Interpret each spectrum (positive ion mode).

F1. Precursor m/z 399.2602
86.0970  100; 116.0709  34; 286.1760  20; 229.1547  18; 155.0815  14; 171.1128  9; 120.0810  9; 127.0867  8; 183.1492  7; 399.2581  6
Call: Ion C19H35N4O5+, likely [M+H]+ of C19H34N4O5; structure open. Class: Polypeptides. It comes off at 265 s.
Peak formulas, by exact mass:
- 399.2581 precursor
- 286.1760 C13H24N3O4+ loss of C6H11NO
- 229.1547 C11H21N2O3+ loss of C8H14N2O2
- 183.1492 C10H19N2O+
- 171.1128 C8H15N2O2+
- 155.0815 C7H11N2O2+
- 127.0867 C6H11N2O+
- 120.0810 C8H10N+
- 116.0709 C5H10NO2+
- 86.0970 C5H12N+

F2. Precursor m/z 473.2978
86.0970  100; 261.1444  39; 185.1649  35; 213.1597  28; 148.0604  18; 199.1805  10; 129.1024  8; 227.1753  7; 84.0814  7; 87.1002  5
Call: Ion C22H41N4O7+, likely [M+H]+ of C22H40N4O7; structure open. It comes off at 238 s.
Peak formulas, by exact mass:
- 261.1444 C11H21N2O5+
- 227.1753 C12H23N2O2+
- 213.1597 C11H21N2O2+
- 199.1805 C11H23N2O+
- 185.1649 C10H21N2O+
- 148.0604 C5H10NO4+
- 129.1024 C6H13N2O+
- 86.0970 C5H12N+
- 84.0814 C5H10N+

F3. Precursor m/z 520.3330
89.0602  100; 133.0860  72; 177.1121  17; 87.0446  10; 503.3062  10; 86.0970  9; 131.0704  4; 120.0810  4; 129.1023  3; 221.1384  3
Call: Composition C22H50NO12+; not identified further. Class: Organooxygen compounds. It comes off at 253 s.
Peak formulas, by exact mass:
- 503.3062 C22H47O12+ loss of NH3
- 177.1121 C8H17O4+
- 133.0860 C6H13O3+
- 89.0602 C4H9O2+
- 87.0446 C4H7O2+

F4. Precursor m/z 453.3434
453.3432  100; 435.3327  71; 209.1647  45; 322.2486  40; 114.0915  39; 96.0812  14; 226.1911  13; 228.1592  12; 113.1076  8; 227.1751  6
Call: Composition C24H45N4O4+; not identified further. Class: Lactams. It comes off at 268 s.
Peak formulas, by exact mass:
- 453.3432 precursor
- 435.3327 C24H43N4O3+ loss of H2O
- 322.2486 C18H32N3O2+ loss of C6H13NO2
- 228.1592 C12H22NO3+
- 227.1751 C12H23N2O2+
- 226.1911 C12H24N3O+
- 209.1647 C12H21N2O+
- 114.0915 C6H12NO+
- 113.1076 C6H13N2+
- 96.0812 C6H10N+

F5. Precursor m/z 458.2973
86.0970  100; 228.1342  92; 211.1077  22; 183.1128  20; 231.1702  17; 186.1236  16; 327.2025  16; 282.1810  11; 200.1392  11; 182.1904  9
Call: Ion C21H40N5O6+, likely [M+H]+ of C21H39N5O6; structure open. It comes off at 270 s.
Peak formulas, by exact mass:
- 327.2025 C15H27N4O4+ loss of C6H13NO2
- 282.1810 C14H24N3O3+ loss of C7H16N2O3
- 231.1702 C11H23N2O3+
- 228.1342 C10H18N3O3+
- 211.1077 C10H15N2O3+
- 200.1392 C9H18N3O2+
- 186.1236 C8H16N3O2+
- 183.1128 C9H15N2O2+
- 182.1904 C12H24N+
- 86.0970 C5H12N+

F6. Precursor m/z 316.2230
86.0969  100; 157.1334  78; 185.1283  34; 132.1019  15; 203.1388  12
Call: Ion C15H30N3O4+, likely [M+H]+ of C15H29N3O4; structure open. It comes off at 247 s.
Peak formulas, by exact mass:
- 203.1388 C9H19N2O3+ loss of C6H11NO
- 185.1283 C9H17N2O2+ loss of C6H13NO2
- 157.1334 C8H17N2O+ loss of C7H13NO3
- 132.1019 C6H14NO2+ loss of C9H16N2O2
- 86.0969 C5H12N+
Possible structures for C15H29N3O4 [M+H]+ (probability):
- Ala-Ile-Ile, CCC(C)C(NC(=O)C(NC(=O)C(C)N)C(C)CC)C(=O)O, p=8%
- Ala-Ile-Leu, CCC(C)C(NC(=O)C(C)N)C(=O)NC(CC(C)C)C(=O)O, p=6%
- Ala-Leu-Ile, CCC(C)C(NC(=O)C(CC(C)C)NC(=O)C(C)N)C(=O)O, p=5%
- Ala-Leu-Leu, CC(C)CC(NC(=O)C(CC(C)C)NC(=O)C(C)N)C(=O)O, p=3%
- other, p=78%

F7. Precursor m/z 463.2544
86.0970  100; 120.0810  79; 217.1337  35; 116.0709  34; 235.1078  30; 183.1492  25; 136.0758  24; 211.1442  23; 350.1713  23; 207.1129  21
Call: Ion C23H35N4O6+, likely [M+H]+ of C23H34N4O6; structure open. Class: Polypeptides. It comes off at 261 s.
Peak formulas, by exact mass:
- 350.1713 C17H24N3O5+ loss of C6H11NO
- 235.1078 C12H15N2O3+
- 217.1337 C13H17N2O+
- 211.1442 C11H19N2O2+
- 207.1129 C11H15N2O2+
- 183.1492 C10H19N2O+
- 136.0758 C8H10NO+
- 120.0810 C8H10N+
- 116.0709 C5H10NO2+
- 86.0970 C5H12N+
Possible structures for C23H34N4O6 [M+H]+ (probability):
- CC(C)CC(N)C(=O)N1CCCC1C(=O)NC(Cc1ccccc1)C(=O)NC(CO)C(=O)O (in silico), p=15%
- CCC(C)C(N)C(=O)N1CCCC1C(=O)NC(Cc1ccccc1)C(=O)NC(CO)C(=O)O (in silico), p=7%
- other, p=78%

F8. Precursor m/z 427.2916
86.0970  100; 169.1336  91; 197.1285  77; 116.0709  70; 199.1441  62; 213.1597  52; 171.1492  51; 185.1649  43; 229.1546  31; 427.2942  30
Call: Ion C21H39N4O5+, likely [M+H]+ of C21H38N4O5; structure open. It comes off at 261 s.
Peak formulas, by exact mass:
- 427.2942 precursor
- 229.1546 C11H21N2O3+ loss of C10H18N2O2
- 213.1597 C11H21N2O2+
- 199.1441 C10H19N2O2+
- 197.1285 C10H17N2O2+
- 185.1649 C10H21N2O+
- 171.1492 C9H19N2O+
- 169.1336 C9H17N2O+
- 116.0709 C5H10NO2+
- 86.0970 C5H12N+

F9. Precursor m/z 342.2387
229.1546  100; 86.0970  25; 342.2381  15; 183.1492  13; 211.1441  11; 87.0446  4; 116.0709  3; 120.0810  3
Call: C17H31N3O4, seen as [M+H]+. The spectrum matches diprotin A, CCC(C)C(N)C(=O)N1CCCC1C(=O)NC(C(=O)O)C(C)CC (MSI level 2). Regioisomers cannot be ruled out by MS2. Compound class: Organic acids and derivatives > Carboxylic acids and derivatives. It comes off at 244 s.
Peak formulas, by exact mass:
- 342.2381 precursor
- 229.1546 C11H21N2O3+ loss of C6H11NO
- 211.1441 C11H19N2O2+ loss of C6H13NO2
- 183.1492 C10H19N2O+ loss of C7H13NO3
- 86.0970 C5H12N+

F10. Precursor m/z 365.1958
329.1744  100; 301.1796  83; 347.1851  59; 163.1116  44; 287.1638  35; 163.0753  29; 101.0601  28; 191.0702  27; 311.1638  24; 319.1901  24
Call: Ion C20H29O6+, likely [M+H]+ of C20H28O6; structure open. It comes off at 272 s.
Peak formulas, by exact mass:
- 347.1851 C20H27O5+ loss of H2O
- 329.1744 C20H25O4+ loss of 2 H2O
- 319.1901 C19H27O4+ loss of CH2O2
- 311.1638 C20H23O3+ loss of 3 H2O
- 301.1796 C19H25O3+ loss of CH2O2 + H2O
- 287.1638 C18H23O3+ loss of C2H6O3
- 191.0702 C11H11O3+ loss of C9H18O3
- 163.1116 C11H15O+
- 163.0753 C10H11O2+
- 101.0601 C5H9O2+

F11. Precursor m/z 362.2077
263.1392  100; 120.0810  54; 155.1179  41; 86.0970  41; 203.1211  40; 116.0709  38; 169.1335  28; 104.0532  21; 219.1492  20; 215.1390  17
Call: Ion C19H28N3O4+, likely [M+H]+ of C19H27N3O4; structure open. It comes off at 247 s.
Peak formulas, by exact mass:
- 263.1392 C14H19N2O3+ loss of C5H9NO
- 219.1492 C13H19N2O+ loss of C6H9NO3
- 215.1390 C10H19N2O3+ loss of C9H9NO
- 169.1335 C9H17N2O+ loss of C10H11NO3
- 155.1179 C8H15N2O+
- 120.0810 C8H10N+
- 116.0709 C5H10NO2+
- 86.0970 C5H12N+
Possible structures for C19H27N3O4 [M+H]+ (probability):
- Val-Pro-Phe, CC(C)C(N)C(=O)N1CCCC1C(=O)NC(Cc1ccccc1)C(=O)O, p=49%
- Val-Phe-Pro, CC(C)C(N)C(=O)NC(Cc1ccccc1)C(=O)N1CCCC1C(=O)O, p=4%
- Phe-Pro-Val, CC(C)C(NC(=O)C1CCCN1C(=O)C(N)Cc1ccccc1)C(=O)O, p=4%
- other, p=43%

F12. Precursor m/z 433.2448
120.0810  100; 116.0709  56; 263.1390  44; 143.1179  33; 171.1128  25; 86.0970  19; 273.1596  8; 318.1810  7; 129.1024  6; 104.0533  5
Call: Ion C22H33N4O5+, likely [M+H]+ of C22H32N4O5; structure open. Class: Polypeptides. It comes off at 263 s.
Peak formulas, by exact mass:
- 318.1810 C17H24N3O3+ loss of C5H9NO2
- 273.1596 C16H21N2O2+ loss of C6H12N2O3
- 263.1390 C14H19N2O3+ loss of C8H14N2O2
- 171.1128 C8H15N2O2+
- 143.1179 C7H15N2O+
- 129.1024 C6H13N2O+
- 120.0810 C8H10N+
- 116.0709 C5H10NO2+
- 86.0970 C5H12N+
Possible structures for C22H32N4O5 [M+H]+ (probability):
- CC(N)C(=O)NC(C(=O)NC(Cc1ccccc1)C(=O)N1CCCC1C(=O)O)C(C)C (in silico), p=14%
- other, p=86%

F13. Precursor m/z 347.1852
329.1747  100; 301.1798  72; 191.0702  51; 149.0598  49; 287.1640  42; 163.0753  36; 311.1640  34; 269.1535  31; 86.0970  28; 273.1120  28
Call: Precursor ion composition C20H27O5+; no structure assigned. It comes off at 266 s.
Peak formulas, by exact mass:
- 329.1747 C20H25O4+ loss of H2O
- 311.1640 C20H23O3+ loss of 2 H2O
- 301.1798 C19H25O3+ loss of CH2O2
- 287.1640 C18H23O3+ loss of C2H4O2
- 273.1120 C16H17O4+ loss of C4H10O
- 269.1535 C18H21O2+ loss of C2H6O3
- 191.0702 C11H11O3+ loss of C9H16O2
- 163.0753 C10H11O2+ loss of C10H16O3
- 149.0598 C9H9O2+ loss of C11H18O3

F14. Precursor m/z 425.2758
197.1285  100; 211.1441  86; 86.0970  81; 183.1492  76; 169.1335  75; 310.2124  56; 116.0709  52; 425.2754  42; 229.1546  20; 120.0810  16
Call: Ion C21H37N4O5+, likely [M+H]+ of C21H36N4O5; structure open. It comes off at 248 s.
Peak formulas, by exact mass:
- 425.2754 precursor
- 310.2124 C16H28N3O3+ loss of C5H9NO2
- 229.1546 C11H21N2O3+ loss of C10H16N2O2
- 211.1441 C11H19N2O2+
- 197.1285 C10H17N2O2+
- 183.1492 C10H19N2O+
- 169.1335 C9H17N2O+
- 120.0810 C8H10N+
- 116.0709 C5H10NO2+
- 86.0970 C5H12N+
Possible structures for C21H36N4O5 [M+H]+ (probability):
- CC(C)CC(N)C(=O)N1CCCC1C(=O)NC(C(=O)N1CCCC1C(=O)O)C(C)C (in silico), p=14%
- CCC(C)C(N)C(=O)N1CCCC1C(=O)NC(C(=O)N1CCCC1C(=O)O)C(C)C (in silico), p=4%
- other, p=82%

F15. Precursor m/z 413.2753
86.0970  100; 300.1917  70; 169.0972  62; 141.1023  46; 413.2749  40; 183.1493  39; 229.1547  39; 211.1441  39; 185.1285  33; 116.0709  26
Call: Ion C20H37N4O5+, likely [M+H]+ of C20H36N4O5; structure open. Class: Polypeptides. It comes off at 270 s.
Peak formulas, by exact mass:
- 413.2749 precursor
- 300.1917 C14H26N3O4+ loss of C6H11NO
- 229.1547 C11H21N2O3+ loss of C9H16N2O2
- 211.1441 C11H19N2O2+
- 185.1285 C9H17N2O2+
- 183.1493 C10H19N2O+
- 169.0972 C8H13N2O2+
- 141.1023 C7H13N2O+
- 116.0709 C5H10NO2+
- 86.0970 C5H12N+

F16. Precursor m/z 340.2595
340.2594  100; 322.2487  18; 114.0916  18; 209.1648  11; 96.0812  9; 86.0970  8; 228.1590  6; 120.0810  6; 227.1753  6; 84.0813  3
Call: Best ion formula, uncertain: C18H34N3O3+. It comes off at 239 s.
Peak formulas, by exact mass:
- 340.2594 precursor
- 322.2487 C18H32N3O2+ loss of H2O
- 228.1590 C12H22NO3+ loss of C6H12N2
- 227.1753 C12H23N2O2+ loss of C6H11NO
- 209.1648 C12H21N2O+ loss of C6H13NO2
- 120.0810 C8H10N+
- 114.0916 C6H12NO+
- 96.0812 C6H10N+
- 86.0970 C5H12N+
- 84.0813 C5H10N+
Possible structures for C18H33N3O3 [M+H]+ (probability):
- O=C1CCCCCNC(=O)CCCCCNC(=O)CCCCCN1, p=38%
- other, p=62%

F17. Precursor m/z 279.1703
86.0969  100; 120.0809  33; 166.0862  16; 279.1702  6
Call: Composition C15H23N2O3+; not identified further. Class: Carboxylic acids and derivatives. May be an in-source fragment. It comes off at 254 s.
Peak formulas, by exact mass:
- 279.1702 precursor
- 166.0862 C9H12NO2+ loss of C6H11NO
- 120.0809 C8H10N+ loss of C7H13NO3
- 86.0969 C5H12N+ loss of C10H11NO3

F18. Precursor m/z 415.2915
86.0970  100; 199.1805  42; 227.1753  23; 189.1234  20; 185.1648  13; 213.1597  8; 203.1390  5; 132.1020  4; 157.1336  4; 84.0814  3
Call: Ion C20H39N4O5+, likely [M+H]+ of C20H38N4O5; structure open. Class: Polypeptides. It comes off at 266 s.
Peak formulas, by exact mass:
- 227.1753 C12H23N2O2+ loss of C8H16N2O3
- 213.1597 C11H21N2O2+
- 203.1390 C9H19N2O3+
- 199.1805 C11H23N2O+
- 189.1234 C8H17N2O3+
- 185.1648 C10H21N2O+
- 132.1020 C6H14NO2+
- 86.0970 C5H12N+

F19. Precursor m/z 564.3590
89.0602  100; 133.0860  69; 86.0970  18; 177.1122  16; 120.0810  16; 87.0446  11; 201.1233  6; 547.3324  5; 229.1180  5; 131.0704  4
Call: Composition C24H54NO13+; not identified further. Class: Organooxygen compounds. It comes off at 264 s.
Peak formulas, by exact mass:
- 547.3324 C24H51O13+ loss of NH3
- 177.1122 C8H17O4+
- 133.0860 C6H13O3+
- 131.0704 C6H11O3+
- 89.0602 C4H9O2+
- 87.0446 C4H7O2+

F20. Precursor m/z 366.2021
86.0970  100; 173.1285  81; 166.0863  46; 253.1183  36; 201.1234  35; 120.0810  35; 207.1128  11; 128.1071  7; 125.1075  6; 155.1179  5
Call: Ion C18H28N3O5+, likely [M+H]+ of C18H27N3O5; structure open. Class: Polypeptides. It comes off at 262 s.
Peak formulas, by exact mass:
- 253.1183 C12H17N2O4+ loss of C6H11NO
- 207.1128 C11H15N2O2+ loss of C7H13NO3
- 201.1234 C9H17N2O3+ loss of C9H11NO2
- 173.1285 C8H17N2O2+ loss of C10H11NO3
- 166.0863 C9H12NO2+
- 155.1179 C8H15N2O+
- 128.1071 C7H14NO+
- 125.1075 C7H13N2+
- 120.0810 C8H10N+
- 86.0970 C5H12N+
Possible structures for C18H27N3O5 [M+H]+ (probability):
- Ile-Ser-Phe, CCC(C)C(N)C(=O)NC(CO)C(=O)NC(Cc1ccccc1)C(=O)O, p=50%
- Leu-Ser-Phe, CC(C)CC(N)C(=O)NC(CO)C(=O)NC(Cc1ccccc1)C(=O)O, p=12%
- other, p=38%

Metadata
Organism listed for the study: Lingulodinium
Acquired on: Q Exactive
Setting: coastal pier, red tide bloom
Material: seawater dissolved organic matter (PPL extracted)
Method: positive mode
Study: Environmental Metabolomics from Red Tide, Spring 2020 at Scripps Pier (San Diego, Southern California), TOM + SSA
